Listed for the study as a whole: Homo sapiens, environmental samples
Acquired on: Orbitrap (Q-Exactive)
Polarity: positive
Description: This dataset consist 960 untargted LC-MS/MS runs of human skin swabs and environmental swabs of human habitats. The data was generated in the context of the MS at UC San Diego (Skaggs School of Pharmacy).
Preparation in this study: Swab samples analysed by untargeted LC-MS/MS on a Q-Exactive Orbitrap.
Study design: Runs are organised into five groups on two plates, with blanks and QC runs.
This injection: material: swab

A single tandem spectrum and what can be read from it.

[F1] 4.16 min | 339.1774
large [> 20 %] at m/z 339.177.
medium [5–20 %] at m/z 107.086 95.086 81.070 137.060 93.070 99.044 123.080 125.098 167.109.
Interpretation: Composition C16H28NaO6+; not identified further. This ion alone may not settle the call. Estimated probability 0.94.
Peaks: m/z 81.070 C6H9+ | m/z 93.070 C7H9+ | m/z 95.086 C7H11+ | m/z 99.044 C5H7O2+ | m/z 107.086 C8H11+ | m/z 137.060 C8H9O2+ | m/z 339.177 C16H28NaO6+ precursor
